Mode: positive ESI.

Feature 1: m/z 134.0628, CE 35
134.0628 [100](C5H12NOS+ precursor) 116.0523 [11](C5H10NS+) 106.0316 [25](C3H8NOS+) 105.0240 [3] 88.0210 [40](C3H6NS+) 78.0004 [8](CH4NOS+) 72.0805 [4](C4H10N+) 59.9899 [48](CH2NS+) 56.0491 [22](C3H6N+) 51.9122 [2] 50.9897 [5](H3OS+)
Which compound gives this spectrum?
Ion C5H12NOS+, likely [M+H]+ of C5H11NOS; structure open. Eluted at 137 s.

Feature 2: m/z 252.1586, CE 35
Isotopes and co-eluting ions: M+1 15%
252.1582 [100](C14H22NO3+ precursor) 236.8643 [3] 234.1478 [20](C14H20NO2+) 217.8073 [2] 206.1529 [20](C13H20NO+) 188.1423 [4](C13H18N+) 168.0646 [4](C8H10NO3+) 161.2091 [2] 142.0856 [7](C7H12NO2+) 140.0699 [6](C7H10NO2+) 136.0751 [7](C8H10NO+) 124.0752 [3](C7H10NO+) 122.0593 [4](C7H8NO+) 111.0798 [22](C7H11O+) 96.0801 [6](C6H10N+) 83.0849 [5](C6H11+) 64.0632 [2] 55.0539 [8](C4H7+) 55.0175 [21](C3H3O+)
Identity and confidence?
Composition C14H22NO3+; not identified further. Eluted at 139 s.

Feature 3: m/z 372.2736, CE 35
301.2151 [100](C20H29O2+) 283.2039 [31](C20H27O+) 219.1369 [25] 201.1264 [45](C14H17O+) 187.1109 [29](C13H15O+) 183.1158 [37](C14H15+) 179.1059 [28](C11H15O2+) 173.1317 [33](C13H17+) 161.0954 [85](C11H13O+) 159.1163 [26](C12H15+) 157.1005 [27](C12H13+) 155.0850 [27](C12H11+) 149.0954 [30](C10H13O+) 145.1005 [40](C11H13+) 143.0849 [41](C11H11+) 139.0748 [63](C8H11O2+) 135.0799 [24](C9H11O+) 133.1006 [73](C10H13+) 131.0850 [63](C10H11+) 129.0693 [36](C10H9+) 121.1006 [32](C9H13+) 119.0850 [56](C9H11+) 117.0692 [82](C9H9+) 107.0849 [35](C8H11+) 105.0693 [58](C8H9+) 99.0800 [25](C6H11O+) 95.0850 [43](C7H11+) 95.0487 [25](C6H7O+) 93.0693 [68](C7H9+) 91.0537 [96](C7H7+) 83.0487 [26](C5H7O+) 81.0694 [65](C6H9+) 79.0538 [51](C6H7+) 71.0851 [38](C5H11+) 69.0695 [27](C5H9+) 67.0539 [57](C5H7+)
What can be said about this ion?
Ion C20H38NO5+, likely [M+NH4]+ of C20H34O5; structure open. Likely class: Fatty Acyls. Eluted at 128 s.
Candidates for C20H34O5 [M+NH4]+, with the chance of each: 36% 13,14-dihydro-15-keto-PGF2alpha (LMFA03010027), CCCCCC(=O)CCC1C(O)CC(O)C1CC=CCCCC(=O)O; 64% something else

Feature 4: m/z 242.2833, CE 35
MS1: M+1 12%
242.2832 [100](C16H36N+ precursor) 130.1582 [9](C8H20N+) 76.9951 [2] 75.9484 [2] 71.0851 [19](C5H11+) 57.0695 [25](C4H9+)
What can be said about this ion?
Composition C16H36N+; not identified further. Likely class: Organonitrogen compounds. Eluted at 134 s.

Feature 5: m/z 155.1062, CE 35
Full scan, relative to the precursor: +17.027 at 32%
109.1006 [24](C8H13+) 95.0850 [10](C7H11+) 91.0538 [8](C7H7+) 83.0851 [5](C6H11+) 81.0694 [13](C6H9+) 79.0538 [6](C6H7+) 71.0488 [4](C4H7O+) 67.0538 [100](C5H7+) 57.0331 [6](C3H5O+) 55.0539 [30](C4H7+)
Identity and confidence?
Composition C9H15O2+; not identified further. Eluted at 131 s.

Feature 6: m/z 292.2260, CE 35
292.2261 [100](C18H30NO2+ precursor) 274.2156 [30](C18H28NO+) 264.1965 [5] 254.1256 [4] 246.2208 [8](C17H28N+) 246.1838 [7](C16H24NO+) 176.1426 [4](C12H18N+) 168.0647 [13] 163.1348 [5](C11H17N+•) 140.0701 [19](C7H10NO2+) 128.0337 [4] 122.0596 [5](C7H8NO+) 120.0802 [8](C8H10N+) 95.0489 [8](C6H7O+) 93.0697 [4](C7H9+) 81.0695 [5](C6H9+) 81.0330 [6](C5H5O+) 67.0539 [8](C5H7+)
Identity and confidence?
Composition C18H30NO2+; not identified further. Eluted at 129 s.

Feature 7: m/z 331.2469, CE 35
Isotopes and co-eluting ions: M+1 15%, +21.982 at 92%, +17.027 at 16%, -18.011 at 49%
295.2258 [42](C18H31O3+) 277.2152 [82](C18H29O2+) 259.2045 [21](C18H27O+) 253.2153 [100](C16H29O2+) 235.2048 [14](C16H27O+) 217.1941 [14](C16H25+) 155.1424 [31](C10H19O+) 155.0696 [13](C8H11O3+) 141.1268 [15](C9H17O+) 137.1320 [13](C10H17+) 135.1163 [18](C10H15+) 133.1004 [25](C10H13+) 129.0541 [29](C6H9O3+) 123.0799 [17](C8H11O+) 121.1007 [13](C9H13+) 119.0849 [26](C9H11+) 111.0436 [20](C6H7O2+) 109.1007 [19](C8H13+) 107.0850 [13](C8H11+) 107.0486 [21](C7H7O+) 105.0692 [18](C8H9+) 98.9836 [30] 97.1007 [12](C7H13+) 97.0643 [20](C6H9O+) 95.0850 [81](C7H11+) 93.0693 [34](C7H9+) 91.0537 [12](C7H7+) 85.1007 [17](C6H13+) 83.0851 [20](C6H11+) 83.0487 [16](C5H7O+) 81.0694 [81](C6H9+) 79.0538 [29](C6H7+) 71.0851 [44](C5H11+) 69.0695 [21](C5H9+) 69.0331 [15](C4H5O+) 67.0538 [34](C5H7+)
Annotation?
Ion C18H35O5+, likely [M+H]+ of C18H34O5; structure open. Eluted at 127 s.

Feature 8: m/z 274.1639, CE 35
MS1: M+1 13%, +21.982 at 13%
274.1638 [100](C13H24NO5+ precursor) 126.0541 [7](C6H8NO2+) 98.0594 [13](C5H8NO+) 86.0599 [7](C4H8NO+) 71.0487 [83](C4H7O+) 70.0648 [12](C4H8N+) 69.0331 [9](C4H5O+)
Which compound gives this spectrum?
Composition C13H24NO5+; not identified further. Eluted at 132 s.

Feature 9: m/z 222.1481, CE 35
222.1479 [100](C13H20NO2+ precursor) 204.1374 [89](C13H18NO+) 198.0046 [9] 176.1425 [30](C12H18N+) 173.0737 [9] 120.0804 [15](C8H10N+) 118.8403 [10] 106.0644 [15](C7H8N+) 105.0695 [14](C8H9+) 93.0567 [28](C6H7N+•) 78.9984 [8] 76.8783 [10]
Best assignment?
Composition C13H20NO2+; not identified further. Eluted at 129 s.

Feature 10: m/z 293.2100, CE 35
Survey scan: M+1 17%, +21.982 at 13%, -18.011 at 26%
277.2150 [99] 259.2044 [19] 217.1945 [18](C16H25+) 161.1317 [24](C12H17+) 151.1111 [31](C10H15O+) 149.1318 [17](C11H17+) 147.1161 [31](C11H15+) 145.1008 [17](C11H13+) 135.1162 [28](C10H15+) 133.1006 [43](C10H13+) 131.0848 [16](C10H11+) 125.0954 [35](C8H13O+) 123.1161 [18](C9H15+) 123.0799 [28](C8H11O+) 121.1006 [36](C9H13+) 119.0850 [33](C9H11+) 111.0798 [16](C7H11O+) 109.1006 [46](C8H13+) 109.0643 [19](C7H9O+) 107.0850 [49](C8H11+) 105.0694 [34](C8H9+) 97.1007 [30](C7H13+) 97.0644 [21](C6H9O+) 95.0850 [74](C7H11+) 95.0487 [34](C6H7O+) 93.0693 [73](C7H9+) 91.0537 [35](C7H7+) 83.0851 [34](C6H11+) 83.0486 [16](C5H7O+) 81.0694 [100](C6H9+) 81.0330 [26](C5H5O+) 79.0538 [61](C6H7+) 71.0851 [54](C5H11+) 69.0695 [56](C5H9+) 67.0538 [98](C5H7+) 57.0696 [41](C4H9+)
Identity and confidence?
Composition C18H29O3+; not identified further. Eluted at 130 s.

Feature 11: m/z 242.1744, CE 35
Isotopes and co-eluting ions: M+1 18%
242.1742 [72](C13H24NO3+ precursor) 196.1689 [100](C12H22NO+) 178.1584 [4](C12H20N+) 144.1015 [6](C7H14NO2+) 99.0799 [6](C6H11O+) 98.0960 [12](C6H12N+) 72.0804 [4](C4H10N+) 71.0852 [16](C5H11+) 70.0649 [4](C4H8N+) 55.0540 [6](C4H7+)
Identity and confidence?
Ion C13H24NO3+, likely [M+H]+ of C13H23NO3; structure open. Likely class: Carboxylic acids and derivatives. Eluted at 125 s.

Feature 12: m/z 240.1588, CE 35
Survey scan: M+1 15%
240.1583 [100](C13H22NO3+ precursor) 194.1530 [47](C12H20NO+) 176.1425 [4](C12H18N+) 142.0855 [57](C7H12NO2+) 124.0749 [5](C7H10NO+) 114.0908 [3](C6H12NO+) 106.0645 [6](C7H8N+) 99.0799 [6](C6H11O+) 96.0802 [14](C6H10N+) 71.0850 [20](C5H11+) 70.0647 [12](C4H8N+)
What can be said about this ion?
Ion C13H22NO3+, likely [M+H]+ of C13H21NO3; structure open. Eluted at 136 s.

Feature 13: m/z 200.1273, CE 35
200.1273 [100](C10H18NO3+ precursor) 182.1167 [17](C10H16NO2+) 179.8122 [14] 158.0254 [15] 157.1694 [18] 154.1218 [59](C9H16NO+) 141.0652 [26] 127.0497 [20] 125.9202 [12] 117.9783 [15] 115.0607 [15] 99.0548 [15] 98.0596 [16](C5H8NO+) 84.0439 [26](C4H6NO+) 71.0851 [31](C5H11+) 70.0648 [21](C4H8N+) 70.0283 [15](C3H4NO+) 57.0695 [36](C4H9+) 56.0490 [46](C3H6N+)
Identity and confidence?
Composition C10H18NO3+; not identified further. Eluted at 139 s.

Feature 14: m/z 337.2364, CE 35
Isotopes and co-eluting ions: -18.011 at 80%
337.2352 [100](C20H33O4+ precursor) 319.2261 [57](C20H31O3+) 301.2149 [75](C20H29O2+) 296.2796 [30] 193.1576 [48](C13H21O+) 185.1323 [45](C14H17+) 148.1776 [32] 145.1003 [34](C11H13+) 109.0643 [51](C7H9O+) 93.0694 [42](C7H9+) 91.0539 [36](C7H7+) 81.0695 [37](C6H9+) 81.0330 [64](C5H5O+) 67.0540 [33](C5H7+) 64.8880 [32]
Annotation?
Composition C20H33O4+; not identified further. Likely class: Fatty Acyls. Eluted at 123 s.

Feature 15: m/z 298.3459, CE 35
298.3456 [100](C20H44N+ precursor) 252.7331 [1] 215.8729 [1] 192.9789 [1] 186.2205 [2](C12H28N+) 163.0944 [1] 158.1891 [1](C10H24N+) 87.0436 [2] 74.0959 [10](C4H12N+) 72.0805 [1](C4H10N+) 71.0851 [2](C5H11+) 58.0649 [1](C3H8N+) 57.0695 [3](C4H9+)
What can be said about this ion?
Composition C20H44N+; not identified further. Eluted at 133 s.

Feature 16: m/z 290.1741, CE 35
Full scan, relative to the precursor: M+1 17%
290.1738 [100](C17H24NO3+ precursor) 244.1684 [55](C16H22NO+) 226.1578 [3](C16H20N+) 192.1009 [11](C11H14NO2+) 152.1064 [4](C9H14NO+) 146.0956 [23](C10H12N+) 144.0800 [5](C10H10N+) 142.1217 [2](C8H16NO+) 131.0484 [4](C9H7O+) 129.0690 [7](C10H9+) 120.0802 [3](C8H10N+) 107.0486 [4](C7H7O+) 105.0692 [9](C8H9+) 103.0537 [6](C8H7+) 99.0798 [7](C6H11O+) 96.0440 [3](C5H6NO+) 91.0537 [9](C7H7+) 79.0538 [4](C6H7+) 71.0850 [15](C5H11+)
What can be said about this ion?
Composition C17H24NO3+; not identified further. Eluted at 127 s.

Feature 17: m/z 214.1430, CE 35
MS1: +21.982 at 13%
214.1429 [26](C11H20NO3+ precursor) 196.1321 [4](C11H18NO2+) 168.1376 [31](C10H18NO+) 150.1274 [7](C10H16N+) 116.0700 [84](C5H10NO2+) 112.0750 [4](C6H10NO+) 99.0801 [4](C6H11O+) 98.0596 [4](C5H8NO+) 81.0695 [6](C6H9+) 71.0851 [16](C5H11+) 70.0647 [100](C4H8N+) 67.0539 [5](C5H7+) 55.0539 [5](C4H7+)
What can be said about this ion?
Ion C11H20NO3+, likely [M+H]+ of C11H19NO3; structure open. Likely class: Carboxylic acids and derivatives. Eluted at 131 s.
Candidates for C11H19NO3 [M+H]+, with the chance of each: 11% 1-(4-methylpentanoyl)pyrrolidine-2-carboxylic acid, CC(C)CCC(=O)N1CCCC1C(=O)O (in silico); 8% 1-hexanoylpyrrolidine-2-carboxylic acid, CCCCCC(=O)N1CCCC1C(=O)O; 81% something else

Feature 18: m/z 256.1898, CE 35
256.1897 [100](C14H26NO3+ precursor) 210.1843 [86](C13H24NO+) 192.1738 [5](C13H22N+) 158.1170 [7](C8H16NO2+) 154.1221 [7](C9H16NO+) 150.1271 [4](C10H16N+) 142.1221 [8](C8H16NO+) 140.1061 [4](C8H14NO+) 112.1114 [14](C7H14N+) 99.0799 [5](C6H11O+) 95.0850 [4](C7H11+) 84.0803 [17](C5H10N+) 71.0851 [14](C5H11+) 69.0695 [8](C5H9+)
Identity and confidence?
Ion C14H26NO3+, likely [M+H]+ of C14H25NO3; structure open. Likely class: Carboxylic acids and derivatives. Eluted at 123 s.

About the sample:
Species: Homo sapiens
Mass spectrometer: Obitrap ID-X Tribrid
Material: tibial bone
Clinical group: deceased body donor
Decomposition stage: Fresh
Method: HILIC, positive ESI, metabolomics
Time: 2-10 days (fresh, pre-placement)
Data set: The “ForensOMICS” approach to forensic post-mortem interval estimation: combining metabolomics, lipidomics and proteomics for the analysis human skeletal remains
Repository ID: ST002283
